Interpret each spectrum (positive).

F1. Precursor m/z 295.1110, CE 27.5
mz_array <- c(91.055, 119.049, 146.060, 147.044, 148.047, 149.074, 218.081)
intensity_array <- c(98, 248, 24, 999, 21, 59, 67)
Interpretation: Likely formula C14H18N2O3S ([M+H]+, ion C14H19N2O3S+). Estimated probability 0.77.
Peaks:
  91.055: C7H7+
  119.049: C8H7O+
  147.044: C9H7O2+
  149.074: C5H13N2OS+
  218.081: C12H12NO3+
Structure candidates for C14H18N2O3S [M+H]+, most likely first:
  O=C(C=Cc1ccc(O)cc1)NCCC(=O)NCCS (in silico), p=0.17
  none of these, p=0.83

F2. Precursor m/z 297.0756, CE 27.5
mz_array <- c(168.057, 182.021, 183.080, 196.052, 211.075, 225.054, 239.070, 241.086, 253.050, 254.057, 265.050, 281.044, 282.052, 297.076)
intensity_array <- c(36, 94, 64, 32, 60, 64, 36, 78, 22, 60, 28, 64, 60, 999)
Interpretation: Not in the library, but it fragments like Afrormosin (COc1ccc(-c2coc3cc(O)c(OC)cc3c2=O)cc1) offset by -2.0157 = -H2. Ion C17H13O5+, neutral C17H12O5. The formula is firmer than the structure.
Peaks:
  168.057: C12H8O+•
  182.021: C8H6O5+•
  183.080: C13H11O+
  196.052: C13H8O2+•
  211.075: C14H11O2+
  225.054: C14H9O3+
  239.070: C15H11O3+
  241.086: C15H13O3+
  253.050: C15H9O4+
  254.057: C15H10O4+•
  265.050: C16H9O4+
  281.044: C16H9O5+
  282.052: C16H10O5+•
  297.076: C17H13O5+ precursor

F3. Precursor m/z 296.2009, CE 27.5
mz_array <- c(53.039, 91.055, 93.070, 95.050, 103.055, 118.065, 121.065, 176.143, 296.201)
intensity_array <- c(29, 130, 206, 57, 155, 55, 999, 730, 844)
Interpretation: Composition C20H26NO+; not identified further. Estimated probability 0.99.
Peaks:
  91.055: C7H7+
  93.070: C7H9+
  95.050: C6H7O+
  103.055: C8H7+
  118.065: C8H8N+
  121.065: C8H9O+
  176.143: C12H18N+
  296.201: C20H26NO+ precursor

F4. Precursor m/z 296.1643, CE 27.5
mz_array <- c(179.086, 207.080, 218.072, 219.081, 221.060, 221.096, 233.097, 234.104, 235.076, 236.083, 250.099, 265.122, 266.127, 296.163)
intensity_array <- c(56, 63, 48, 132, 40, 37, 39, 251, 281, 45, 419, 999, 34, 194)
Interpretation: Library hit: Nuciferine; C19H21NO2; [M+H]+; COc1cc2c3c(c1OC)-c1ccccc1CC3N(C)CC2. Could also be N-Noratherosperminine (CNCCc1cc(OC)c(OC)c2c1ccc1ccccc12). Class: Aporphines. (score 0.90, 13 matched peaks).
Peaks:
  207.080: C15H11O+
  219.081: C16H11O+
  221.096: C16H13O+
  233.097: C17H13O+
  234.104: C17H14O+•
  250.099: C17H14O2+•
  265.122: C18H17O2+
  296.163: C19H22NO2+ precursor

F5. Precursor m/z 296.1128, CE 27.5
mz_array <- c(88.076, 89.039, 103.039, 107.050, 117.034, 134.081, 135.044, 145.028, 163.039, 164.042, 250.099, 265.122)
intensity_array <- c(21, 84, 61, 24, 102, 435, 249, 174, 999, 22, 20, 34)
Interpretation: Likely formula C14H17NO6 ([M+H]+, ion C14H18NO6+). Estimated probability 0.95.
Peaks:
  89.039: C7H5+
  103.039: C4H7O3+
  117.034: C8H5O+
  134.081: C5H12NO3+
  135.044: C8H7O2+
  145.028: C9H5O2+
  163.039: C9H7O3+

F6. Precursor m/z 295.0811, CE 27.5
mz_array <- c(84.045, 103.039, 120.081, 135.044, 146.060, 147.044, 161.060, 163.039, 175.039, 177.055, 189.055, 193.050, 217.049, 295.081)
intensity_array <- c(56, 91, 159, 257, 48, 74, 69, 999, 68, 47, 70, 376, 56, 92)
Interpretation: The ion is best explained as C14H15O7+.
Peaks:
  103.039: C4H7O3+
  135.044: C8H7O2+
  147.044: C9H7O2+
  161.060: C10H9O2+
  163.039: C9H7O3+
  175.039: C10H7O3+
  177.055: C10H9O3+
  189.055: C11H9O3+
  193.050: C10H9O4+
  295.081: C14H15O7+ precursor

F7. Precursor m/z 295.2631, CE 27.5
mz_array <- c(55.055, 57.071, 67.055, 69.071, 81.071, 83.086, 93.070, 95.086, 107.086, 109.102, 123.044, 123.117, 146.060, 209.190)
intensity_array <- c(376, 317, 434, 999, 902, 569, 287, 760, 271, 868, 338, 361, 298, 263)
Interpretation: Composition C19H35O2+; not identified further. Likely class: Fatty Acyls. Estimated probability 1.00.
Peaks:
  55.055: C4H7+
  57.071: C4H9+
  67.055: C5H7+
  69.071: C5H9+
  81.071: C6H9+
  83.086: C6H11+
  93.070: C7H9+
  95.086: C7H11+
  107.086: C8H11+
  109.102: C8H13+
  123.117: C9H15+
  209.190: C14H25O+

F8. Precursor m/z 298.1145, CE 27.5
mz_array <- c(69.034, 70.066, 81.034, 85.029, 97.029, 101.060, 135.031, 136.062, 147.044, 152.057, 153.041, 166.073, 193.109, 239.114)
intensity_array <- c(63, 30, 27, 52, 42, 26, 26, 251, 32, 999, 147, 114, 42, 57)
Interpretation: Composition C11H16N5O5+; not identified further. Estimated probability 1.00.
Peaks:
  69.034: C4H5O+
  85.029: C4H5O2+
  97.029: C5H5O2+
  136.062: C5H6N5+
  152.057: C5H6N5O+
  153.041: C5H5N4O2+
  166.073: C6H8N5O+
  193.109: C9H13N4O+
  239.114: C10H15N4O3+

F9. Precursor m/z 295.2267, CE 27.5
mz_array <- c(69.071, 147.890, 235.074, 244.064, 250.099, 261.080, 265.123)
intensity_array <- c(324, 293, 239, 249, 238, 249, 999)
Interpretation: Unassigned.

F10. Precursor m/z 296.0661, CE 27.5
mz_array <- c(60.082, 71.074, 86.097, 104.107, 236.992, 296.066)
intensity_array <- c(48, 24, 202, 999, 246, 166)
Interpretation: [M+K]+ of C8H20NO6P: Glycero-3-phosphocholine, C[N+](C)(C)CCOP(=O)([O-])OCC(O)CO. Likely class: Glycerophospholipids. Estimated probability 0.95.
Peaks:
  60.082: C3H10N+ protonated trimethylamine
  86.097: C5H12N+
  104.107: C5H14NO+ choline
  236.992: C5H11KO6P+ from *CCOP(=O)([O-])OCC(O)CO
  296.066: C8H20KNO6P+ precursor
Structure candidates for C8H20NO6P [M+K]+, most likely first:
  Glycero-3-phosphocholine, C[N+](C)(C)CCOP(=O)([O-])OCC(O)CO, p=0.95
  none of these, p=0.05

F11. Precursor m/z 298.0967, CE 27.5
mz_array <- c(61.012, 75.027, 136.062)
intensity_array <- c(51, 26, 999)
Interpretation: [M+H]+ of 5'-methylthioadenosine (C11H15N5O3S); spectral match. CSCC1OC(n2cnc3c(N)ncnc32)C(O)C1O Isomers are not excluded. Compound class: Nucleosides, nucleotides, and analogues / 5-deoxyribonucleosides.
Peaks:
  61.012: C2H5S+
  75.027: C3H7S+
  136.062: C5H6N5+ protonated adenine

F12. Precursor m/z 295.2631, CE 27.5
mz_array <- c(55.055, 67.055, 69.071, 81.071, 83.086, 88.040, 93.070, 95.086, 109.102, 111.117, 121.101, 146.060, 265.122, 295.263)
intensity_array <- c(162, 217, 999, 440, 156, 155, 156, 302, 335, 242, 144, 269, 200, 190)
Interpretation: Composition C19H35O2+; not identified further. Estimated probability 1.00.
Peaks:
  55.055: C4H7+
  67.055: C5H7+
  69.071: C5H9+
  81.071: C6H9+
  83.086: C6H11+
  93.070: C7H9+
  95.086: C7H11+
  109.102: C8H13+
  111.117: C8H15+
  121.101: C9H13+
  295.263: C19H35O2+ precursor

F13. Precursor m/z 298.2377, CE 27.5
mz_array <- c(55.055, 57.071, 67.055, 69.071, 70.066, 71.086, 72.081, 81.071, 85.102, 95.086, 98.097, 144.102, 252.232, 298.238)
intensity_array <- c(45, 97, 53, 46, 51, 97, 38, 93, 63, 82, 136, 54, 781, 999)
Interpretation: Likely formula C17H31NO3 ([M+H]+, ion C17H32NO3+). Likely class: Carboxylic acids and derivatives. Estimated probability 0.94.
Peaks:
  55.055: C4H7+
  57.071: C4H9+
  67.055: C5H7+
  69.071: C5H9+
  70.066: C4H8N+
  71.086: C5H11+
  72.081: C4H10N+
  81.071: C6H9+
  85.102: C6H13+
  95.086: C7H11+
  98.097: C6H12N+
  144.102: C7H14NO2+
  252.232: C16H30NO+
  298.238: C17H32NO3+ precursor

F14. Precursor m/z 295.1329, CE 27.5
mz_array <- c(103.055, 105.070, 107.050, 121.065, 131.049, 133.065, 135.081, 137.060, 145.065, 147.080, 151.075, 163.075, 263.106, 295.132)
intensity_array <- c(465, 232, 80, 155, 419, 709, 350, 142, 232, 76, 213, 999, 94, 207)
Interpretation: Composition C19H19O3+; not identified further. Estimated probability 0.99.
Peaks:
  103.055: C8H7+
  105.070: C8H9+
  107.050: C7H7O+
  121.065: C8H9O+
  131.049: C9H7O+
  133.065: C9H9O+
  135.081: C9H11O+
  137.060: C8H9O2+
  145.065: C10H9O+
  147.080: C10H11O+
  151.075: C9H11O2+
  163.075: C10H11O2+
  263.106: C18H15O2+
  295.132: C19H19O3+ precursor

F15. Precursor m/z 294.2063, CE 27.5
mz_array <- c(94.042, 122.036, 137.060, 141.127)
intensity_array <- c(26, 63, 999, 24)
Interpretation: Composition C17H28NO3+; not identified further. Likely class: Phenols. Estimated probability 1.00.
Peaks:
  137.060: C8H9O2+

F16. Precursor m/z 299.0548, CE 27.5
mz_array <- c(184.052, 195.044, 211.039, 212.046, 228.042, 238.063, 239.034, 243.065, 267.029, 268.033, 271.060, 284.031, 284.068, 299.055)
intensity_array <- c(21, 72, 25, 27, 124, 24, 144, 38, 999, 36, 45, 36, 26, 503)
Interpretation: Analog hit: Sydowinin a | COC(=O)c1cccc2oc3cc(CO)cc(O)c3c(=O)c12 | [M+H]+ | delta -2.0157 | -H2. That gives C16H10O6 ([M+H]+). The link is tentative. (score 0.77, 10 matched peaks).
Peaks:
  195.044: C13H7O2+
  211.039: C13H7O3+
  299.055: C16H11O6+ precursor

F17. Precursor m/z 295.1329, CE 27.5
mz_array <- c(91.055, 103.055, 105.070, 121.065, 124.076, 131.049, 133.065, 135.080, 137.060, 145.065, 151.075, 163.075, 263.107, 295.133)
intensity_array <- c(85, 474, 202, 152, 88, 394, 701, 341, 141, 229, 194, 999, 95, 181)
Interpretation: Composition C19H19O3+; not identified further. Estimated probability 0.99.
Peaks:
  91.055: C7H7+
  103.055: C8H7+
  105.070: C8H9+
  121.065: C8H9O+
  131.049: C9H7O+
  133.065: C9H9O+
  135.080: C9H11O+
  137.060: C8H9O2+
  145.065: C10H9O+
  151.075: C9H11O2+
  163.075: C10H11O2+
  263.107: C18H15O2+
  295.133: C19H19O3+ precursor

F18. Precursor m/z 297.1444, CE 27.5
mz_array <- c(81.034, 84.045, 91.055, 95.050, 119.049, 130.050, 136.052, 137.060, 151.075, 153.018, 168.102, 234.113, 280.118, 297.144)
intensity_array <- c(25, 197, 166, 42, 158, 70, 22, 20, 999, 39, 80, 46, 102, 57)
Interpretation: Likely formula C14H20N2O5 ([M+H]+, ion C14H21N2O5+). Likely class: Carboxylic acids and derivatives. Estimated probability 0.99.
Peaks:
  84.045: C4H6NO+
  91.055: C7H7+
  95.050: C6H7O+
  119.049: C8H7O+
  130.050: C5H8NO3+
  151.075: C9H11O2+
  168.102: C9H14NO2+
  234.113: C13H16NO3+
  280.118: C14H18NO5+
  297.144: C14H21N2O5+ precursor
Structure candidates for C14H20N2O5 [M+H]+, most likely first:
  COc1cc(CCNC(=O)CCC(N)C(=O)O)ccc1O (in silico), p=0.13
  COc1cc(CCNC(CCC(N)=O)C(=O)O)ccc1O (in silico), p=0.10
  none of these, p=0.77

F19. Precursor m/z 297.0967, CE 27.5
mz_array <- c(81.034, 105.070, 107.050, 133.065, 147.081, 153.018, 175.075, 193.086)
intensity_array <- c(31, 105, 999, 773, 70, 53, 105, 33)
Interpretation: Likely formula C14H16O7 ([M+H]+, ion C14H17O7+). Estimated probability 0.91.
Peaks:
  105.070: C8H9+
  107.050: C7H7O+
  133.065: C9H9O+
  147.081: C10H11O+
  153.018: C7H5O4+
  175.075: C11H11O2+
Structure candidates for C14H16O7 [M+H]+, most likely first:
  O=C(O)CC(=O)OC(CCc1ccc(O)cc1)CC(=O)O (in silico), p=0.21
  none of these, p=0.79

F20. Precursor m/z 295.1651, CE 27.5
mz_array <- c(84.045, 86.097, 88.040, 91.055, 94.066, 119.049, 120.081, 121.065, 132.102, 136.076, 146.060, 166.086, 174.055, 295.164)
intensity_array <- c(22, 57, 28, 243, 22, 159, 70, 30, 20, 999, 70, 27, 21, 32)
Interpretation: Putatively H-Tyr-Leu-OH (C15H22N2O4, [M+H]+): CC(C)CC(NC(=O)C(N)Cc1ccc(O)cc1)C(=O)O The spectrum does not separate it from H-Tyr-Ile-OH (CCC(C)C(NC(=O)C(N)Cc1ccc(O)cc1)C(=O)O). Belongs to Organic acids and derivatives / Carboxylic acids and derivatives. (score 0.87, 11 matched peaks).
Peaks:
  84.045: C4H6NO+
  86.097: C5H12N+
  91.055: C7H7+
  119.049: C8H7O+
  120.081: C8H10N+
  121.065: C8H9O+
  132.102: C6H14NO2+
  136.076: C8H10NO+
  166.086: C9H12NO2+
  295.164: C15H23N2O4+ precursor

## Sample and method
Organism listed for the study: Indigofera bungeana
Acquired on: Q Exactive
Project: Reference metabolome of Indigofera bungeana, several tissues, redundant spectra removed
